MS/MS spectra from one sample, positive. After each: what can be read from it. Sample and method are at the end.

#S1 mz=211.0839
115.0541[40] "C9H7+ (loss of C4H4N2O)", 140.0492[22], 142.0641[19], 154.0731[13], 166.0645[29] "C12H8N+ (loss of CH3NO)", 167.0602[100] "C11H7N2+ (loss of C2H4O)", 168.0663[33], 169.0755[573] "C11H9N2+ (loss of C2H2O)", 170.0785[61], 185.0711[24] "C11H9N2O+ (loss of C2H2)", 192.0674[28], 193.0753[456] "C13H9N2+ (loss of H2O)", 194.0784[65], 211.0859[1000] "C13H11N2O+ precursor"
What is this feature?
1-acetyl beta carboline, CC(=O)c1nccc2c1[nH]c1ccccc12; C13H10N2O, [M+H]+. No standard was run. Class: Harmala alkaloids. Elutes at 7.6 min.
Chance of each structure for C13H10N2O [M+H]+: 94% 1-acetyl beta carboline, CC(=O)c1nccc2c1[nH]c1ccccc12; 6% something else

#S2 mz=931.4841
70.0652[136] "C4H8N+", 155.0808[133] "C7H11N2O2+", 217.1331[96] "C13H17N2O+", 229.1539[678] "C11H21N2O3+", 230.1570[73], 245.1282[76] "C14H17N2O2+", 259.1070[72] "C14H15N2O3+", 286.1754[260] "C13H24N3O4+", 287.1011[69], 305.1480[109], 383.2281[1000], 384.2316[194], 627.3495[126], 931.4905[249] "C48H67N8O11+ precursor"
Best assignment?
Likely formula C48H66N8O11 ([M+H]+, ion C48H67N8O11+). Class: Carboxylic acids and derivatives. Elutes at 8.3 min.

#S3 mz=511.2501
70.0654[166] "C4H8N+", 130.0649[174] "C9H8N+", 158.0602[23], 227.1176[1000] "C14H15N2O+", 228.1209[131], 229.1548[199] "C11H21N2O3+", 230.1570[24], 255.1125[939] "C15H15N2O2+", 256.1161[141], 283.1072[513] "C16H15N2O3+", 284.1105[82], 380.1599[159] "C21H22N3O4+", 381.1648[27], 393.1584[34]
Annotation?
Likely formula C27H34N4O6 ([M+H]+, ion C27H35N4O6+). Elutes at 7.0 min.

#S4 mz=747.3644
70.0653[309] "C4H8N+", 86.0971[217] "C5H12N+", 116.0703[106] "C5H10NO2+", 136.0757[91] "C8H10NO+", 233.1280[1000] "C13H17N2O2+", 234.1313[156], 261.1231[277] "C14H17N2O3+", 279.1343[98], 376.1871[478] "C19H26N3O5+", 377.1886[80], 604.3143[54], 632.3074[316] "C34H42N5O7+", 633.3096[116], 747.3699[303] "C39H51N6O9+ precursor"
Annotation?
Likely formula C39H50N6O9 ([M+H]+, ion C39H51N6O9+). Class: Polypeptides. Elutes at 6.7 min.
Chance of each structure for C39H50N6O9 [M+H]+: 16% CC(C)CC(NC(=O)C(Cc1ccccc1)NC(=O)C1CCC(=O)N1)C(=O)N1CCCC1C(=O)NC(Cc1ccc(O)cc1)C(=O)N1CCCC1C(=O)O (in silico); 84% something else

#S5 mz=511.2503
70.0654[115] "C4H8N+", 130.0652[200] "C9H8N+", 227.1180[1000] "C14H15N2O+", 228.1222[136], 229.1548[229] "C11H21N2O3+", 255.1125[751] "C15H15N2O2+", 256.1157[118], 283.1078[478] "C16H15N2O3+", 284.1100[94], 380.1615[128], 381.1629[42], 393.1611[54]
What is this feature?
Likely formula C27H34N4O6 ([M+H]+, ion C27H35N4O6+). Elutes at 7.0 min.

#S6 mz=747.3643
70.0653[317] "C4H8N+", 86.0967[229] "C5H12N+", 116.0702[135] "C5H10NO2+", 136.0755[53] "C8H10NO+", 233.1279[1000] "C13H17N2O2+", 234.1307[111], 261.1240[259] "C14H17N2O3+", 279.1339[98], 376.1866[430] "C19H26N3O5+", 377.1913[86], 604.3134[59] "C33H42N5O6+", 632.3069[283] "C34H42N5O7+", 633.3110[122], 747.3707[267] "C39H51N6O9+ precursor"
Best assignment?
Likely formula C39H50N6O9 ([M+H]+, ion C39H51N6O9+). Class: Polypeptides. Elutes at 6.7 min.
Chance of each structure for C39H50N6O9 [M+H]+: 16% CC(C)CC(NC(=O)C(Cc1ccccc1)NC(=O)C1CCC(=O)N1)C(=O)N1CCCC1C(=O)NC(Cc1ccc(O)cc1)C(=O)N1CCCC1C(=O)O (in silico); 84% something else

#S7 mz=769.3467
233.1274[60] "C13H17N2O2+", 398.1693[52], 672.3025[93] "C36H42N5O8+ (loss of C3H8NNaO)", 769.3539[1000] "C39H50N6NaO9+ precursor"
Identity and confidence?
Likely formula C39H50N6O9 ([M+Na]+, ion C39H50N6NaO9+). Class: Polypeptides. This ion alone may not settle the call. Elutes at 7.0 min.

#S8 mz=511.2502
70.0653[136] "C4H8N+", 130.0650[211] "C9H8N+", 158.0593[18], 227.1174[1000] "C14H15N2O+", 228.1206[149], 229.1543[133] "C11H21N2O3+", 230.1580[28], 255.1124[754] "C15H15N2O2+", 256.1158[106], 283.1075[406] "C16H15N2O3+", 284.1103[74], 380.1606[98] "C21H22N3O4+", 381.1631[23], 511.2538[23] "C27H35N4O6+ precursor"
Best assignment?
Likely formula C27H34N4O6 ([M+H]+, ion C27H35N4O6+). Elutes at 7.2 min.

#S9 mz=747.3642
70.0655[371] "C4H8N+", 86.0967[246] "C5H12N+", 116.0707[127] "C5H10NO2+", 136.0756[67] "C8H10NO+", 233.1283[1000] "C13H17N2O2+", 234.1317[144], 261.1235[284] "C14H17N2O3+", 262.1264[46], 279.1337[111] "C14H19N2O4+", 376.1864[415] "C19H26N3O5+", 377.1891[87], 632.3066[235] "C34H42N5O7+", 633.3103[89], 747.3694[186] "C39H51N6O9+ precursor"
Best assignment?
Likely formula C39H50N6O9 ([M+H]+, ion C39H51N6O9+). Class: Polypeptides. Elutes at 6.9 min.
Chance of each structure for C39H50N6O9 [M+H]+: 16% CC(C)CC(NC(=O)C(Cc1ccccc1)NC(=O)C1CCC(=O)N1)C(=O)N1CCCC1C(=O)NC(Cc1ccc(O)cc1)C(=O)N1CCCC1C(=O)O (in silico); 84% something else

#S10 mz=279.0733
149.0239[33], 205.0752[1000] "C14H9N2+ (loss of C2H2O3)", 206.0791[123], 233.0705[442] "C15H9N2O+ (loss of CH2O2)", 234.0739[75], 251.0813[101] "C15H11N2O2+ (loss of CO)", 261.0660[252] "C16H9N2O2+ (loss of H2O)", 262.0684[50], 279.0764[535] "C16H11N2O3+ precursor"
Annotation?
Likely formula C16H10N2O3 ([M+H]+, ion C16H11N2O3+). Elutes at 7.5 min.
Chance of each structure for C16H10N2O3 [M+H]+: 34% 1-(furan-3-yl)-9H-pyrido[3,4-b]indole-3-carboxylic acid, O=C(O)c1cc2c([nH]c3ccccc32)c(-c2ccoc2)n1; 8% Dehydroxymethylflazine, O=C(O)c1cc2c([nH]c3ccccc32)c(-c2ccco2)n1; 5% 11-oxo-5,10-dihydroindolo[3,2-b]quinoline-9-carboxylic acid, O=C(O)c1cccc2c1[nH]c1c(=O)c3ccccc3[nH]c12; 4% O=C(O)c1ccnc2cc(-c3cc4ccccc4o3)[nH]c12; 49% something else

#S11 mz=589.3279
70.0655[65] "C4H8N+", 126.0547[40], 151.0498[200] "C7H7N2O2+", 163.0502[96] "C8H7N2O2+", 219.1128[357] "C12H15N2O2+", 220.1162[53], 229.1538[475] "C11H21N2O3+", 230.1575[47], 236.1391[345] "C12H18N3O2+", 264.1337[175] "C13H18N3O3+", 326.2066[1000] "C16H28N3O4+", 327.2106[167]
Which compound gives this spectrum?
Likely formula C29H44N6O7 ([M+H]+, ion C29H45N6O7+). Elutes at 7.2 min.

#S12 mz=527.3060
99.0801[44] "C6H11O+", 120.0805[662] "C8H10N+", 121.0830[53], 166.0856[1000] "C9H12NO2+", 167.0897[91], 264.1594[750] "C15H22NO3+", 265.1628[146]
What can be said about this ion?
Ion formula C30H43N2O6+; adduct and structure open. Class: Carboxylic acids and derivatives. Elutes at 8.0 min.

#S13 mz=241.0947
140.0492[54] "C10H6N+", 167.0599[638] "C11H7N2+ (loss of C3H6O2)", 168.0639[75], 169.0747[189], 185.0709[267] "C11H9N2O+ (loss of C3H4O)", 193.0748[138] "C13H9N2+ (loss of CH4O2)", 206.0850[60], 211.0865[599] "C13H11N2O+ (loss of CH2O)", 212.0897[89], 223.0858[233] "C14H11N2O+ (loss of H2O)", 241.0967[1000] "C14H13N2O2+ precursor"
Which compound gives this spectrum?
Likely formula C14H12N2O2 ([M+H]+, ion C14H13N2O2+). Elutes at 6.6 min.
Chance of each structure for C14H12N2O2 [M+H]+: 19% 3-hydroxy-1-(9H-pyrido[3,4-b]indol-1-yl)propan-1-one, O=C(CCO)c1nccc2c1[nH]c1ccccc12 (in silico); 81% something else

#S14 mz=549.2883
70.0653[72] "C4H8N+", 136.0753[48] "C8H10NO+", 229.1542[223] "C11H21N2O3+", 286.1408[1000] "C15H21NNaO3+", 287.1447[149]
Best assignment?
Ion formula C30H42N2NaO6+; adduct and structure open. Class: Carboxylic acids and derivatives. Elutes at 8.0 min.

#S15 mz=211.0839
70.0652[10], 115.0539[38] "C9H7+ (loss of C4H4N2O)", 140.0495[21], 142.0642[15], 166.0645[25] "C12H8N+ (loss of CH3NO)", 167.0600[92] "C11H7N2+ (loss of C2H4O)", 168.0669[36], 169.0755[546] "C11H9N2+ (loss of C2H2O)", 170.0787[62], 185.0710[20], 192.0682[32], 193.0754[479] "C13H9N2+ (loss of H2O)", 194.0788[66], 211.0859[1000] "C13H11N2O+ precursor"
What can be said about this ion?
1-acetyl beta carboline, CC(=O)c1nccc2c1[nH]c1ccccc12; C13H10N2O, [M+H]+. No standard was run. Class: Harmala alkaloids. Elutes at 7.6 min.
Chance of each structure for C13H10N2O [M+H]+: 94% 1-acetyl beta carboline, CC(=O)c1nccc2c1[nH]c1ccccc12; 6% something else

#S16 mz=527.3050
99.0806[73] "C6H11O+", 120.0803[684] "C8H10N+", 121.0836[71], 166.0859[1000] "C9H12NO2+", 167.0899[55], 218.1556[57], 264.1591[749] "C15H22NO3+", 265.1624[135]
Which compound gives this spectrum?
Ion formula C30H43N2O6+; adduct and structure open. Class: Carboxylic acids and derivatives. Elutes at 8.0 min.

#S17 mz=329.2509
70.0653[200] "C4H8N+", 72.0805[31] "C4H10N+", 85.1012[39] "C6H13+", 86.0970[40], 112.0869[100] "C5H10N3+", 115.0859[59] "C5H11N2O+", 116.0701[369] "C5H10NO2+", 130.0970[82] "C5H12N3O+", 158.0919[197] "C6H12N3O2+", 172.1681[33], 175.1185[132] "C6H15N4O2+", 270.2072[47], 329.2544[1000] "C16H33N4O3+ precursor"
Identity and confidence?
Level 3: related to the [M+H]+ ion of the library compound, CCCCCCC(=O)NC(CCCN=C(N)N)C(=O)O, with +C3H6 (+42.0470 Da). Ion C16H33N4O3+, neutral C16H32N4O3. The link is tentative. Elutes at 7.5 min.

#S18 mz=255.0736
154.0653[139] "C11H8N+", 181.0758[1000] "C12H9N2+ (loss of C2H2O3)", 182.0590[51] "C12H8NO+ (loss of C2H3NO2)", 182.0789[147], 209.0706[645] "C13H9N2O+ (loss of CH2O2)", 210.0728[89], 227.0812[539] "C13H11N2O2+ (loss of CO)", 228.0835[79], 237.0654[505] "C14H9N2O2+ (loss of H2O)", 238.0673[85], 255.0761[481] "C14H11N2O3+ precursor"
Identity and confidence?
Likely formula C14H10N2O3 ([M+H]+, ion C14H11N2O3+). Elutes at 7.3 min.
Chance of each structure for C14H10N2O3 [M+H]+: 15% 9H-Pyrido(3,4-b)indole-3-carboxylic acid, 1-acetyl-, CC(=O)c1nc(C(=O)O)cc2c1[nH]c1ccccc12; 10% O=C(O)c1cc2c([nH]c3ccccc32)c(C=CO)n1 (in silico); 75% something else

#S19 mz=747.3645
70.0654[354] "C4H8N+", 86.0966[241] "C5H12N+", 116.0705[124] "C5H10NO2+", 136.0754[69] "C8H10NO+", 233.1281[1000] "C13H17N2O2+", 234.1310[140], 261.1230[286] "C14H17N2O3+", 262.1262[39], 279.1339[112], 376.1862[350] "C19H26N3O5+", 377.1894[67], 632.3074[190] "C34H42N5O7+", 633.3110[79], 747.3697[176] "C39H51N6O9+ precursor"
Annotation?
Likely formula C39H50N6O9 ([M+H]+, ion C39H51N6O9+). Class: Polypeptides. Elutes at 6.9 min.
Chance of each structure for C39H50N6O9 [M+H]+: 16% CC(C)CC(NC(=O)C(Cc1ccccc1)NC(=O)C1CCC(=O)N1)C(=O)N1CCCC1C(=O)NC(Cc1ccc(O)cc1)C(=O)N1CCCC1C(=O)O (in silico); 84% something else

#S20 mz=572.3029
70.0654[520] "C4H8N+", 183.1493[43] "C10H19N2O+", 197.0924[248] "C9H13N2O3+", 217.1331[127] "C13H17N2O+", 229.1539[1000] "C11H21N2O3+", 230.1573[117], 263.1402[43], 316.1652[101] "C17H22N3O3+", 344.1584[169] "C15H24N2O7+•", 360.1920[59] "C19H26N3O4+", 474.7426[100], 475.2449[60] "C25H35N2O7+ (loss of C4H7N3)", 572.3079[88] "C29H42N5O7+ precursor"
Best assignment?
Likely formula C29H41N5O7 ([M+H]+, ion C29H42N5O7+). Elutes at 6.6 min.

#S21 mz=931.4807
70.0652[128] "C4H8N+", 155.0814[140] "C7H11N2O2+", 217.1329[107] "C13H17N2O+", 229.1541[627] "C11H21N2O3+", 230.1582[84], 245.1279[68] "C14H17N2O2+", 277.1552[73] "C15H21N2O3+", 286.1753[237] "C13H24N3O4+", 287.1021[62] "C15H15N2O4+", 305.1490[160] "C16H21N2O4+", 383.2287[1000], 384.2326[188], 627.3493[101], 931.4909[237] "C48H67N8O11+ precursor"
Which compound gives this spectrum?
Likely formula C48H66N8O11 ([M+H]+, ion C48H67N8O11+). Class: Carboxylic acids and derivatives. Elutes at 8.3 min.

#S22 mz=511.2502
70.0653[148] "C4H8N+", 130.0652[197] "C9H8N+", 131.0685[22], 158.0596[24], 227.1175[1000] "C14H15N2O+", 228.1209[136], 229.1538[142] "C11H21N2O3+", 255.1121[692] "C15H15N2O2+", 256.1161[108], 283.1071[350] "C16H15N2O3+", 284.1101[46], 380.1596[118] "C21H22N3O4+", 381.1620[27]
Which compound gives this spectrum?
Likely formula C27H34N4O6 ([M+H]+, ion C27H35N4O6+). Elutes at 7.3 min.

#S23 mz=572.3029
70.0653[484] "C4H8N+", 71.0696[33], 72.0814[32], 183.1483[43] "C10H19N2O+", 197.0924[219] "C9H13N2O3+", 217.1341[120] "C13H17N2O+", 229.1544[1000] "C11H21N2O3+", 230.1585[108], 316.1657[94] "C17H22N3O3+", 344.1609[167] "C18H22N3O4+", 474.7450[87], 475.2473[48], 572.3104[95] "C29H42N5O7+ precursor"
Annotation?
Likely formula C29H41N5O7 ([M+H]+, ion C29H42N5O7+). Elutes at 6.6 min.

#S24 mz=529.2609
70.0651[138] "C4H8N+", 130.0644[136] "C9H8N+", 227.1172[1000] "C14H15N2O+", 228.1208[119], 229.1539[221] "C11H21N2O3+", 255.1125[745] "C15H15N2O2+", 256.1148[123], 283.1069[460] "C16H15N2O3+", 284.1140[69], 380.1608[219] "C21H22N3O4+", 381.1659[47], 511.2571[57]
What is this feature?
Ion formula C27H37N4O7+; adduct and structure open. This ion alone may not settle the call. Elutes at 7.3 min.

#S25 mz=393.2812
209.1269[70], 218.1290[30], 275.1745[76] "C16H23N2O2+", 292.2018[136] "C16H26N3O2+", 293.1854[96] "C16H25N2O3+", 302.1862[267] "C19H26O3+•", 303.1890[36], 376.2591[1000] "C21H34N3O3+ (loss of NH3)", 377.2628[229]
What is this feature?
Likely formula C21H33N3O3 ([M+NH4]+, ion C21H37N4O3+). Class: Benzene and substituted derivatives. Elutes at 9.5 min.
Chance of each structure for C21H33N3O3 [M+NH4]+: 52% CC(C)(C)C(=O)Nc1cc(NC(=O)C(C)(C)C)cc(NC(=O)C(C)(C)C)c1; 5% N-[3,5-bis(2-methylbutanoylamino)phenyl]-2-methylbutanamide, CCC(C)C(=O)Nc1cc(NC(=O)C(C)CC)cc(NC(=O)C(C)CC)c1; 43% something else

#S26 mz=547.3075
70.0655[184] "C4H8N+", 86.0969[172] "C5H12N+", 136.0749[83] "C8H10NO+", 178.0855[84] "C10H12NO2+", 229.1543[1000] "C11H21N2O3+", 230.1579[100], 319.1630[53]
Identity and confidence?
Likely formula C28H42N4O7 ([M+H]+, ion C28H43N4O7+). Elutes at 6.7 min.

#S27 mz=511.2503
70.0659[111] "C4H8N+", 130.0651[197] "C9H8N+", 131.0687[23], 158.0599[13], 227.1178[1000] "C14H15N2O+", 228.1212[143], 229.1543[137] "C11H21N2O3+", 230.1575[16], 255.1125[713] "C15H15N2O2+", 256.1159[99], 283.1077[341] "C16H15N2O3+", 284.1108[65], 380.1597[106] "C21H22N3O4+", 381.1635[27]
What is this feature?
Likely formula C27H34N4O6 ([M+H]+, ion C27H35N4O6+). Elutes at 7.0 min.

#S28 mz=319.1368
160.0504[788] "C8H6N3O+", 178.0607[1000] "C8H8N3O2+", 179.0637[84], 187.0613[54] "C9H7N4O+", 188.0446[200] "C9H6N3O2+", 205.0719[79] "C9H9N4O2+", 206.0553[296] "C9H8N3O3+", 217.0711[64] "C10H9N4O2+", 255.1240[68] "C14H15N4O+ (loss of CH2O2 + H2O)", 273.1340[890] "C14H17N4O2+ (loss of CH2O2)", 274.1358[141], 319.1400[803] "C15H19N4O4+ precursor"
What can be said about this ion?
Likely formula C15H18N4O4 ([M+H]+, ion C15H19N4O4+). Class: Carboxylic acids and derivatives. Elutes at 6.6 min.

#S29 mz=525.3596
70.0652[145] "C4H8N+", 72.0811[44] "C4H10N+", 86.0963[135] "C5H12N+", 170.1533[65] "C10H20NO+", 198.1487[49] "C11H20NO2+", 215.1383[1000] "C10H19N2O3+", 216.1417[111], 311.2319[34], 328.2225[160] "C16H30N3O4+", 329.2259[29]
What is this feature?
Likely formula C27H48N4O6 ([M+H]+, ion C27H49N4O6+). Elutes at 8.8 min.

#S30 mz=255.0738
154.0649[190] "C11H8N+", 181.0755[1000] "C12H9N2+ (loss of C2H2O3)", 182.0798[124], 209.0709[580] "C13H9N2O+ (loss of CH2O2)", 210.0732[95], 227.0815[512] "C13H11N2O2+ (loss of CO)", 228.0853[79], 237.0656[440] "C14H9N2O2+ (loss of H2O)", 238.0688[91], 255.0762[423] "C14H11N2O3+ precursor"
Which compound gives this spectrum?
Likely formula C14H10N2O3 ([M+H]+, ion C14H11N2O3+). Elutes at 7.3 min.
Chance of each structure for C14H10N2O3 [M+H]+: 15% 9H-Pyrido(3,4-b)indole-3-carboxylic acid, 1-acetyl-, CC(=O)c1nc(C(=O)O)cc2c1[nH]c1ccccc12; 10% O=C(O)c1cc2c([nH]c3ccccc32)c(C=CO)n1 (in silico); 75% something else

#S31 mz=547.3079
70.0655[170] "C4H8N+", 84.0808[39], 86.0965[184] "C5H12N+", 136.0752[70] "C8H10NO+", 178.0861[47] "C10H12NO2+", 229.1543[1000] "C11H21N2O3+", 230.1582[157]
Annotation?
Ion formula C28H43N4O7+; adduct and structure open. Elutes at 6.7 min.

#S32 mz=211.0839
70.0649[78], 86.0965[88], 98.0602[81], 114.0906[53], 154.0729[69], 167.0611[64] "C11H7N2+ (loss of C2H4O)", 169.0761[429] "C11H9N2+ (loss of C2H2O)", 183.1482[43], 193.0755[356] "C13H9N2+ (loss of H2O)", 194.0786[45], 211.0861[1000] "C13H11N2O+ precursor"
Best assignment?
1-acetyl beta carboline, CC(=O)c1nccc2c1[nH]c1ccccc12; C13H10N2O, [M+H]+. No standard was run. Class: Harmala alkaloids. Elutes at 7.9 min.
Chance of each structure for C13H10N2O [M+H]+: 92% 1-acetyl beta carboline, CC(=O)c1nccc2c1[nH]c1ccccc12; 8% something else

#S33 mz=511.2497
70.0654[98] "C4H8N+", 130.0647[184] "C9H8N+", 131.0676[13], 158.0598[18], 227.1171[1000] "C14H15N2O+", 228.1203[133], 229.1541[129] "C11H21N2O3+", 230.1573[15], 255.1119[704] "C15H15N2O2+", 256.1152[106], 283.1072[351] "C16H15N2O3+", 284.1104[56], 380.1596[101] "C21H22N3O4+", 381.1635[22]
Which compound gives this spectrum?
Likely formula C27H34N4O6 ([M+H]+, ion C27H35N4O6+). Elutes at 7.2 min.

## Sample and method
MS platform: impact
Preparation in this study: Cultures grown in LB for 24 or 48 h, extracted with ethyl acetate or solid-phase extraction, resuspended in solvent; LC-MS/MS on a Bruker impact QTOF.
Sample metadata: extract: ethyl acetate; treatment: untreated control; time: 48 h; medium: LB; run type: medium control
Dataset: Burkholderia trimethoprim LB
MassIVE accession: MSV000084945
